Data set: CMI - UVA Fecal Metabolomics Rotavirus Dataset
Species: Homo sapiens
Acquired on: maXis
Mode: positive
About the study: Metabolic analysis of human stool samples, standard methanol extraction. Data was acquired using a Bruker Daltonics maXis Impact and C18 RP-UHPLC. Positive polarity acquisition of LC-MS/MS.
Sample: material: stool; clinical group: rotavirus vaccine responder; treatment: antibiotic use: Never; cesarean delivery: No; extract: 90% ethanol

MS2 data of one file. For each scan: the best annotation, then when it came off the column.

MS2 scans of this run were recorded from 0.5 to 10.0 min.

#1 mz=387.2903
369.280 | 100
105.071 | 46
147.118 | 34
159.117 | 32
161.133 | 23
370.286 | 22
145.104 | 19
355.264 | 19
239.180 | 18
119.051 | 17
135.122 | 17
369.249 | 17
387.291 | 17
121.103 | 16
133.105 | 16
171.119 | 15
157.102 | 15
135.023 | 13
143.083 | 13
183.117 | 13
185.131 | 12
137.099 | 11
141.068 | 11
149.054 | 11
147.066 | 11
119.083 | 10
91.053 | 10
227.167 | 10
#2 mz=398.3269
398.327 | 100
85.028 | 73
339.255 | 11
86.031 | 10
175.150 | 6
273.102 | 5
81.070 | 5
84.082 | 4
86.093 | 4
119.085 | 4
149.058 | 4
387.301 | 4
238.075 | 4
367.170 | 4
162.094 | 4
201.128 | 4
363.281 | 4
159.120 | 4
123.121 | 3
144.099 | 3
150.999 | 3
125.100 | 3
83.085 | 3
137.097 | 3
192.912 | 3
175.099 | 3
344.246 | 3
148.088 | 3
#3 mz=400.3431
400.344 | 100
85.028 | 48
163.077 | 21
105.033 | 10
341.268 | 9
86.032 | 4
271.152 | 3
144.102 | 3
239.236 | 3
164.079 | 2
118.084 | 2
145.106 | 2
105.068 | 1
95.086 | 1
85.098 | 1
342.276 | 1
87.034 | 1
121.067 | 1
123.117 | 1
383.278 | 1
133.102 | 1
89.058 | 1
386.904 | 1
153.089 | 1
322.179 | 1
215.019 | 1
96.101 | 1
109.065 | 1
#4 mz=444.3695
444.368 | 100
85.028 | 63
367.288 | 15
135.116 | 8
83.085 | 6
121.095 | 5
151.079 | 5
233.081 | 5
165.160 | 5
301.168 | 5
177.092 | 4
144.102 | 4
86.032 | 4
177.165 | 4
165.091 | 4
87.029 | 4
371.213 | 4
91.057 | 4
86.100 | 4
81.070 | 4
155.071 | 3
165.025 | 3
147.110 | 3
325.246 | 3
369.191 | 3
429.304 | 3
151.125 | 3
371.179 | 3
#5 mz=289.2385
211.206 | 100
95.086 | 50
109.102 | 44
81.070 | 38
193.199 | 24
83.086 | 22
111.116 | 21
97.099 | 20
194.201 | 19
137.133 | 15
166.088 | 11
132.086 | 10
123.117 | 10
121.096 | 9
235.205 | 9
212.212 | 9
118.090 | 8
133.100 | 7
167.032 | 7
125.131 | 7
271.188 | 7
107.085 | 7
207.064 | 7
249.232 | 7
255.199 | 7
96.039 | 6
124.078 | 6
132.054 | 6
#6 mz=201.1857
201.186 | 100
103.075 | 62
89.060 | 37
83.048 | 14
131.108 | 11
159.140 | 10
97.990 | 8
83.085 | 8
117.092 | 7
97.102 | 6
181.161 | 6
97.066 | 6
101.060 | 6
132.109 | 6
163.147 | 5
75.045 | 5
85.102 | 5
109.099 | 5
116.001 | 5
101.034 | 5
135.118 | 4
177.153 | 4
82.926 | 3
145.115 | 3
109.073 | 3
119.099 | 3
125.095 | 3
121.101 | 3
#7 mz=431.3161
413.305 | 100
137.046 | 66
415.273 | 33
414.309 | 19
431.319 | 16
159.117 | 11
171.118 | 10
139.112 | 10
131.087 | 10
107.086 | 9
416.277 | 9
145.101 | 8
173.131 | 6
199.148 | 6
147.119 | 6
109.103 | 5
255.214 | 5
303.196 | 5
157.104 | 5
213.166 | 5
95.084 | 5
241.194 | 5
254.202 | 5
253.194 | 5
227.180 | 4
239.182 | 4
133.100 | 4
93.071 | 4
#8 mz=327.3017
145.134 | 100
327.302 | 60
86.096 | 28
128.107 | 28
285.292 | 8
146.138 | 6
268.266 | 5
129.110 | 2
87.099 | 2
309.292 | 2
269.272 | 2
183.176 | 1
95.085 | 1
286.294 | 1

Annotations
1 (387.2903): The ion is C25H39O3+. (p = 1.00). It comes off at 4.2 min.
2 (398.3269): The ion is C23H44NO4+. Class: Fatty Acyls. It comes off at 5.0 min.
3 (400.3431): Fragments are those of a acylcarnitine. Mass fits CAR 16:0, C23H45NO4, as [M+H]+. It comes off at 5.4 min.
4 (444.3695): Level 3: CAR 18:0;O | C25H49NO5 | [M+H]+. The places of the oxygens and of any double bond are not determined. It comes off at 4.5 min.
5 (289.2385): C16H33O4+; most likely C16H32O4 as [M+H]+. No structure assigned. It comes off at 4.4 min.
6 (201.1857): The ion is C12H25O2+. It comes off at 5.7 min.
Structure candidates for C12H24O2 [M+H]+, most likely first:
- Dodecanoic acid, CCCCCCCCCCCC(=O)O (0.26)
- Methyl undecanoate, CCCCCCCCCCC(=O)OC (0.16)
- Decyl acetate, CCCCCCCCCCOC(C)=O (0.07)
- 5-methylhexyl 3-methylbutanoate, CC(C)CCCCOC(=O)CC(C)C (0.04)
- other (0.47)
7 (431.3161): The ion is C27H43O4+. (p = 0.98). It comes off at 4.2 min.
8 (327.3017): C19H39N2O2+; most likely C19H38N2O2 as [M+H]+. No structure assigned. Class: Carboximidic acids and derivatives. It comes off at 4.9 min.
Structure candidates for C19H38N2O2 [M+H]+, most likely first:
- CCCCCCCCCCCC(=O)NCCCCCNC(C)=O (in silico) (0.21)
- other (0.79)
